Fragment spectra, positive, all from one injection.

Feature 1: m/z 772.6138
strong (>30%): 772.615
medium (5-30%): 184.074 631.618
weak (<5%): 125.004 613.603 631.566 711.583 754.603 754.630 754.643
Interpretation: Level 3: PC O-36:2 | C44H86NO7P | [M+H]+. Elutes at 7.8 min.
Peak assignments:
  772.615 C44H87NO7P+ (precursor)
  631.618 C39H84O3P+
  631.566 C41H75O4+
  184.074 C5H15NO4P+

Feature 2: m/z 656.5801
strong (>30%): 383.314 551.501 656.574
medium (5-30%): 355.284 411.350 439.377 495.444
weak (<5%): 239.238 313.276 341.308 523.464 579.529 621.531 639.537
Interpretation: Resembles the [M+NH4]+ spectrum of TG 40:0 (m/z 712.6450); the precursor differs by -C4H8. Formula C39H74O6, [M+NH4]+. The formula is firmer than the structure. Elutes at 8.9 min.
Peak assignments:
  551.501 C35H67O4+
  495.444 C31H59O4+
  439.377 C27H51O4+
  411.350 C25H47O4+
  383.314 C23H43O4+
  355.284 C21H39O4+
  239.238 C16H31O+

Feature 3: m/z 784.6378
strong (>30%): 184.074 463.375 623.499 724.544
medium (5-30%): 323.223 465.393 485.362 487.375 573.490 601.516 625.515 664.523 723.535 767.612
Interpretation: Precursor ion composition C49H86NO6+; no structure assigned. Elutes at 9.1 min.
Peak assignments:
  625.515 C41H69O4+
  601.516 C39H69O4+
  573.490 C37H65O4+
  485.362 C31H49O4+
  465.393 C29H53O4+
  323.223 C19H31O4+
  184.074 C9H12O4+•

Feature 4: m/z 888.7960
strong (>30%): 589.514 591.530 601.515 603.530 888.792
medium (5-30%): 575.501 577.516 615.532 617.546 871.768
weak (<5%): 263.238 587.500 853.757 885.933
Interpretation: The ion is best explained as C56H106NO6+. Elutes at 10.5 min.
Peak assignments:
  615.532 C40H71O4+
  587.500 C38H67O4+
  577.516 C37H69O4+
  575.501 C37H67O4+

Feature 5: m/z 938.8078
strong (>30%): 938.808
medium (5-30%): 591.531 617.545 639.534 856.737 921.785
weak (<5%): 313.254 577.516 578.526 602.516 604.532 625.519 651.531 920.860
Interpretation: Precursor ion composition C60H108NO6+; no structure assigned. Elutes at 10.6 min.
Peak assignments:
  938.808 C60H108NO6+ (precursor)
  856.737 C54H98NO6+ (loss of C6H10)
  651.531 C43H71O4+
  639.534 C42H71O4+
  625.519 C41H69O4+
  604.532 C38H70NO4+
  602.516 C38H68NO4+
  577.516 C37H69O4+
  313.254 C22H33O+

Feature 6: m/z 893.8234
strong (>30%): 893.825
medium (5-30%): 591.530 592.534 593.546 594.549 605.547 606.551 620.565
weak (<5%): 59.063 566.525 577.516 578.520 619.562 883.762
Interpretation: Best ion formula, uncertain: C55H109N2O6+. This ion alone may not settle the call. Elutes at 10.9 min.
Peak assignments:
  893.825 C55H109N2O6+ (precursor)
  620.565 C39H74NO4+
  619.562 C35H75N2O6+
  606.551 C38H72NO4+
  605.547 C34H73N2O6+
  594.549 C37H72NO4+
  592.534 C37H70NO4+
  591.530 C33H71N2O6+
  577.516 C32H69N2O6+

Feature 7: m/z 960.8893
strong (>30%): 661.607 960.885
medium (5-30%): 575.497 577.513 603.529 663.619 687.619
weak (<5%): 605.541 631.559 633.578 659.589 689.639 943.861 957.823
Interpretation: Level 4: C61H118NO6+. Elutes at 11.4 min.
Peak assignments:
  960.885 C61H118NO6+ (precursor)
  687.619 C44H81NO4+•
  659.589 C42H77NO4+•

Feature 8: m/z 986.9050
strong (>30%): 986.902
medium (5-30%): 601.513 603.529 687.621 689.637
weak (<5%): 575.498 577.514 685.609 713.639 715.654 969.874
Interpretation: Precursor ion composition C63H120NO6+; no structure assigned. Elutes at 11.4 min.
Peak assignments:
  986.902 C63H120NO6+ (precursor)
  687.621 C44H81NO4+•

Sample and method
Source: Homo sapiens
Study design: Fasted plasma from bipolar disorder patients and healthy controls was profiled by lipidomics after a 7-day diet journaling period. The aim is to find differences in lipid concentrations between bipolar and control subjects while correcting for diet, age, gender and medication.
Run details: method: positive mode QTOF; clinical group: bipolar disorder (type I); material: fasted plasma
Project: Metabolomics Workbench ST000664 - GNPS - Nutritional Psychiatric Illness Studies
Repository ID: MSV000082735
